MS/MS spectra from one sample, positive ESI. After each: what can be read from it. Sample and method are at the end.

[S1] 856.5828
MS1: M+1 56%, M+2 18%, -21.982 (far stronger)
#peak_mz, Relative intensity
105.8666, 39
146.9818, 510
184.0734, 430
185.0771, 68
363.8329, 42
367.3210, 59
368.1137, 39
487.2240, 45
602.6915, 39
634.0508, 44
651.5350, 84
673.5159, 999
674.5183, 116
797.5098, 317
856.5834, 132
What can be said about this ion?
C48H84NNaO8P+; most likely C48H84NO8P as [M+Na]+. No structure assigned. It comes off at 11.7 min. CE 30.
Peaks:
- 856.5834 precursor
- 797.5098 C45H75NaO8P+ loss of C3H9N
- 651.5350 C43H71O4+
- 367.3210 C23H43O3+
- 146.9818 C2H5NaO4P+

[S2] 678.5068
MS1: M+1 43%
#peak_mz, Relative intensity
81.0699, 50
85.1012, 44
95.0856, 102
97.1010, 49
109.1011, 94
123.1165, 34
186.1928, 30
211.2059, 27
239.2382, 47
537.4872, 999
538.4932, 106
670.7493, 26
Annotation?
Level 3: PE 31:0 | C36H72NO8P | [M+H]+. It comes off at 11.9 min. CE 30.
Peaks:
- 537.4872 C34H65O4+
- 109.1011 C8H13+
- 97.1010 C7H13+
- 95.0856 C7H11+
- 85.1012 C6H13+
- 81.0699 C6H9+

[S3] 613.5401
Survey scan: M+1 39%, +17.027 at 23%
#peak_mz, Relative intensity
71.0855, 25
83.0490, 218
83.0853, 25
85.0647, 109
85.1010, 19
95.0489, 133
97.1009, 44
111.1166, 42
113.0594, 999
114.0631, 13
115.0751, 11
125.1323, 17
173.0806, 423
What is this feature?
C37H73O6+; most likely C37H72O6 as [M+H]+. No structure assigned. It comes off at 11.8 min. CE 30.
Possible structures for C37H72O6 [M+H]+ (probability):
- CC(=O)OC1CC(O)C(OC(C)CCCCCCCCCCCCCCCCCCCCCCCCCC(C)O)OC1C (in silico) 0.10
- not listed 0.90
Peaks:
- 173.0806 C8H13O4+
- 113.0594 C6H9O2+
- 111.1166 C8H15+
- 97.1009 C7H13+
- 95.0489 C6H7O+
- 85.0647 C5H9O+
- 83.0490 C5H7O+

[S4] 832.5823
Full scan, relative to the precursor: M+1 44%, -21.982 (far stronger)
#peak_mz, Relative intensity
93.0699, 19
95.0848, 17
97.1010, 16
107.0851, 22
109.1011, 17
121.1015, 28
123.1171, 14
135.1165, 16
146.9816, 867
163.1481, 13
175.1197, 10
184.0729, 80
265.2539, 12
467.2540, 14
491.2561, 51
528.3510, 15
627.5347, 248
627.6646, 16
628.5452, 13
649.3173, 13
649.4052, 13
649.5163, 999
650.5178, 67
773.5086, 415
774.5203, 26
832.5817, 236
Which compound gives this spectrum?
C46H84NNaO8P+; most likely C46H84NO8P as [M+Na]+. No structure assigned. It comes off at 12.0 min. CE 30.
Peaks:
- 832.5817 precursor
- 773.5086 C43H75NaO8P+ loss of C3H9N
- 627.5347 C41H71O4+
- 146.9816 C2H5NaO4P+

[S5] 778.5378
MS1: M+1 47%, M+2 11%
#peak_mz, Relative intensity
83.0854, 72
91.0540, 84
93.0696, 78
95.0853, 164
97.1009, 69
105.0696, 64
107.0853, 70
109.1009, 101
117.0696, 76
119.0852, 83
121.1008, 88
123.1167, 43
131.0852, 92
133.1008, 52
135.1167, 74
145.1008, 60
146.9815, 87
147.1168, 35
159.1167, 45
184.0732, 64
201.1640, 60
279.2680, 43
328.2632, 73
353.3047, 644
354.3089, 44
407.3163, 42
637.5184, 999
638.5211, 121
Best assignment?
Ion formula C44H77NO8P+; adduct and structure open. It comes off at 11.8 min. CE 30.
Peaks:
- 637.5184 C42H69O4+
- 353.3047 C22H41O3+
- 328.2632 C22H34NO+
- 279.2680 C19H35O+
- 201.1640 C15H21+
- 184.0732 C5H15NO4P+
- 159.1167 C12H15+
- 145.1008 C11H13+
- 135.1167 C10H15+
- 133.1008 C10H13+
- 131.0852 C10H11+
- 123.1167 C9H15+
- 121.1008 C9H13+
- 119.0852 C9H11+
- 117.0696 C9H9+
- 109.1009 C8H13+
- 107.0853 C8H11+
- 105.0696 C8H9+
- 97.1009 C7H13+
- 95.0853 C7H11+
- 93.0696 C7H9+
- 91.0540 C7H7+
- 83.0854 C6H11+

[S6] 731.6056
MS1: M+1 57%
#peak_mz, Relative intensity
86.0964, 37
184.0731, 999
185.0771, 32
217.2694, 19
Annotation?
Ion formula C41H84N2O6P+; adduct and structure open. Class: Sphingolipids. It comes off at 12.1 min. CE 30.
Peaks:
- 184.0731 C5H15NO4P+

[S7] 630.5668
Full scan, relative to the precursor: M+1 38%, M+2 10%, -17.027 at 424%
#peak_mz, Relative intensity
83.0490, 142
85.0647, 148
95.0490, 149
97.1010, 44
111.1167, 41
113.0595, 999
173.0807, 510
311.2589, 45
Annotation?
C37H76NO6+; most likely C37H72O6 as [M+NH4]+. No structure assigned. It comes off at 11.8 min. CE 30.
Possible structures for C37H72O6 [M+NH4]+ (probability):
- CC(=O)OC1CC(O)C(OC(C)CCCCCCCCCCCCCCCCCCCCCCCCCC(C)O)OC1C (in silico) 0.12
- not listed 0.88
Peaks:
- 173.0807 C8H13O4+
- 113.0595 C6H9O2+
- 111.1167 C8H15+
- 97.1010 C7H13+
- 95.0490 C6H7O+
- 85.0647 C5H9O+
- 83.0490 C5H7O+

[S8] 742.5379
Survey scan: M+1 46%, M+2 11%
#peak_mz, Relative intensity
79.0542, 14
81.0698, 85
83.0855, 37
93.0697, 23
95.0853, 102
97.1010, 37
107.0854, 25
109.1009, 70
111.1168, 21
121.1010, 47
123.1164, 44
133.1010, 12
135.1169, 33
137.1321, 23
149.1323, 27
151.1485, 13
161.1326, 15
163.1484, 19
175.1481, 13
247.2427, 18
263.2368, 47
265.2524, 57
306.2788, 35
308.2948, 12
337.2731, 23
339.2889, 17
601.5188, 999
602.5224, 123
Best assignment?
Fragments are those of a phosphatidylethanolamine. Mass fits PE 36:3, C41H76NO8P, as [M+H]+. Sum composition; the individual chains are not resolved. It comes off at 12.1 min. CE 30.
Peaks:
- 601.5188 C39H69O4+
- 265.2524 C18H33O+
- 263.2368 C18H31O+
- 123.1164 C9H15+
- 121.1010 C9H13+
- 109.1009 C8H13+
- 95.0853 C7H11+
- 81.0698 C6H9+

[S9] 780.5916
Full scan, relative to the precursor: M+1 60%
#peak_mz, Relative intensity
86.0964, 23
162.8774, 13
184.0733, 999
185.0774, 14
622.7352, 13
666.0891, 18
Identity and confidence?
Ion formula C45H83NO7P+; adduct and structure open. It comes off at 12.1 min. CE 30.
Peaks:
- 184.0733 C5H15NO4P+

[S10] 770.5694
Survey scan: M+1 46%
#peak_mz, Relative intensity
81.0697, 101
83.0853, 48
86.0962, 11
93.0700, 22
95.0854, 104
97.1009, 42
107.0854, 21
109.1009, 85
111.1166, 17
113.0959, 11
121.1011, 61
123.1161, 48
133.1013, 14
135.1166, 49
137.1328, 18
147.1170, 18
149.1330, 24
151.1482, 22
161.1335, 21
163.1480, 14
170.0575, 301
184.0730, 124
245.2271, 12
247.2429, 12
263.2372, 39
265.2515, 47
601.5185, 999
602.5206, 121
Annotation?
[M+H]+ of PE 38:3, C43H80NO8P. It comes off at 11.8 min. CE 30.
Peaks:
- 601.5185 C39H69O4+
- 265.2515 C18H33O+
- 184.0730 C5H15NO4P+
- 170.0575 C4H13NO4P+
- 135.1166 C10H15+
- 123.1161 C9H15+
- 121.1011 C9H13+
- 109.1009 C8H13+
- 97.1009 C7H13+
- 95.0854 C7H11+
- 83.0853 C6H11+
- 81.0697 C6H9+

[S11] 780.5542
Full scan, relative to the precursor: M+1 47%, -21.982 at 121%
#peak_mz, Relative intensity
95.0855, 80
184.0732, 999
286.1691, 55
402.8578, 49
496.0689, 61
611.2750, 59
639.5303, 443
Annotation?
Ion formula C44H79NO8P+; adduct and structure open. It comes off at 12.3 min. CE 30.
Peaks:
- 184.0732 C5H15NO4P+
- 95.0855 C7H11+

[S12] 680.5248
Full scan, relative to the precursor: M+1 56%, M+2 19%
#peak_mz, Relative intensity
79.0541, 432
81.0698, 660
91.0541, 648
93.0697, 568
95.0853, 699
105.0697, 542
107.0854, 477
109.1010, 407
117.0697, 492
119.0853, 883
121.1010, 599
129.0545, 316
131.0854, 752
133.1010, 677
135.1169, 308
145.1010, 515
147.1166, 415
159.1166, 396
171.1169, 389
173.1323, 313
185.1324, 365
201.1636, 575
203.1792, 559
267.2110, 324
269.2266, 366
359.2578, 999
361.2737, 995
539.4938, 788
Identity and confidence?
Tentative composition C43H70NO5+. It comes off at 11.9 min. CE 30.
Peaks:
- 361.2737 C23H37O3+
- 359.2578 C23H35O3+
- 269.2266 C20H29+
- 267.2110 C20H27+
- 203.1792 C15H23+
- 201.1636 C15H21+
- 185.1324 C14H17+
- 173.1323 C13H17+
- 171.1169 C13H15+
- 159.1166 C12H15+
- 147.1166 C11H15+
- 145.1010 C11H13+
- 135.1169 C10H15+
- 133.1010 C10H13+
- 131.0854 C10H11+
- 129.0545 C6H9O3+
- 121.1010 C9H13+
- 119.0853 C9H11+
- 117.0697 C9H9+
- 109.1010 C8H13+
- 107.0854 C8H11+
- 105.0697 C8H9+
- 95.0853 C7H11+
- 93.0697 C7H9+
- 91.0541 C7H7+
- 81.0698 C6H9+
- 79.0541 C6H7+

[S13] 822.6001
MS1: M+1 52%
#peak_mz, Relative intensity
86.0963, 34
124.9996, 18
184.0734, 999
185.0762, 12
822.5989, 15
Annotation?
Tentative composition C47H85NO8P+. It comes off at 12.0 min. CE 30.
Peaks:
- 822.5989 precursor
- 184.0734 C5H15NO4P+

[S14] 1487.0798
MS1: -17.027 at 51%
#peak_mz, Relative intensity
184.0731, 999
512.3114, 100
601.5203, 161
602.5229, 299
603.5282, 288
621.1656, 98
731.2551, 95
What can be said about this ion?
No confident match or formula. It comes off at 12.1 min. CE 30.

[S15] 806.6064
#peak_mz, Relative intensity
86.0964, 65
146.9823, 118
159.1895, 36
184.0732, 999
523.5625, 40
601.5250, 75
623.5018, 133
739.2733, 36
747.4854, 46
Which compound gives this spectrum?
C47H85NO7P+; most likely C47H84NO7P as [M+H]+. No structure assigned. It comes off at 12.1 min. CE 30.
Peaks:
- 184.0732 C5H15NO4P+
- 86.0964 C5H12N+

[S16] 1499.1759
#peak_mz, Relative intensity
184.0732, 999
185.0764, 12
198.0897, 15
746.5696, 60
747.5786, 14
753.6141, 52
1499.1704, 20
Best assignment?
No annotation. It comes off at 11.9 min. CE 30.

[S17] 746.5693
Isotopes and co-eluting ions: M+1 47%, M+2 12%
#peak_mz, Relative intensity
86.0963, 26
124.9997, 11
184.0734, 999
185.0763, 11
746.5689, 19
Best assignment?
C41H81NO8P+; most likely C41H80NO8P as [M+H]+. No structure assigned. It comes off at 12.3 min. CE 30.
Peaks:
- 746.5689 precursor
- 184.0734 C5H15NO4P+

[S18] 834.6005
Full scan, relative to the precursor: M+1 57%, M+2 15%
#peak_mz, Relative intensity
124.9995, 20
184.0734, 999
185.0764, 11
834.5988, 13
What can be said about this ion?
[M+H]+ of PC 40:6, C48H84NO8P. It comes off at 11.8 min. CE 30.
Peaks:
- 834.5988 precursor
- 184.0734 C5H15NO4P+

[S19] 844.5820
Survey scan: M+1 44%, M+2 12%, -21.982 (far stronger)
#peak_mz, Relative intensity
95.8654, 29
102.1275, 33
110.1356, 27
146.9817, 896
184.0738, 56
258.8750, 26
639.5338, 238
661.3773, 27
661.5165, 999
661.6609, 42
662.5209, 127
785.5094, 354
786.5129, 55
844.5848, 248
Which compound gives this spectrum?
C47H84NNaO8P+; most likely C47H84NO8P as [M+Na]+. No structure assigned. It comes off at 12.1 min. CE 30.
Peaks:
- 844.5848 precursor
- 785.5094 C44H75NaO8P+ loss of C3H9N
- 639.5338 C42H71O4+
- 146.9817 C2H5NaO4P+

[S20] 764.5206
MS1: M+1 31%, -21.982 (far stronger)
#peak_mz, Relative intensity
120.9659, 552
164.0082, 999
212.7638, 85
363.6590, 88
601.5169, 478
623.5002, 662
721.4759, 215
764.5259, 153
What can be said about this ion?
C41H76NNaO8P+; most likely C41H76NO8P as [M+Na]+. No structure assigned. It comes off at 12.1 min. CE 30.
Peaks:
- 764.5259 precursor
- 721.4759 C39H71NaO8P+ loss of C2H5N
- 164.0082 C2H8NNaO4P+

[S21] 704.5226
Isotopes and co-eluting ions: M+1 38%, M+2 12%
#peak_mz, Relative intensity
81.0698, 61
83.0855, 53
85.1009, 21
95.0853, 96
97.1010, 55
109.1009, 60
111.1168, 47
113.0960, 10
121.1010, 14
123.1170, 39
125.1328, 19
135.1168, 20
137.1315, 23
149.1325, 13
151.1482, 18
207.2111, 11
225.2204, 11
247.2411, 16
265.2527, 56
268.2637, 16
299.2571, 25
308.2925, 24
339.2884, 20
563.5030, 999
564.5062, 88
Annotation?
Fragments are those of a phosphatidylethanolamine. Mass fits PE 33:1, C38H74NO8P, as [M+H]+. It comes off at 12.1 min. CE 30.
Peaks:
- 563.5030 C36H67O4+
- 265.2527 C18H33O+
- 111.1168 C8H15+
- 109.1009 C8H13+
- 97.1010 C7H13+
- 95.0853 C7H11+
- 83.0855 C6H11+
- 81.0698 C6H9+

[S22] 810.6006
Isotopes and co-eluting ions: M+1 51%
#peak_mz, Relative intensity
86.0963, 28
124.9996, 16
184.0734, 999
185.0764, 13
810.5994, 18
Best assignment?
[M+H]+ of PC 38:4, C46H84NO8P. It comes off at 12.1 min. CE 30.
Peaks:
- 810.5994 precursor
- 184.0734 C5H15NO4P+

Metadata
Instrument: Thermo Orbitrap ID-X Tribrid
Method: positive mode lipidomics, C18
Run type: pooled QC
Run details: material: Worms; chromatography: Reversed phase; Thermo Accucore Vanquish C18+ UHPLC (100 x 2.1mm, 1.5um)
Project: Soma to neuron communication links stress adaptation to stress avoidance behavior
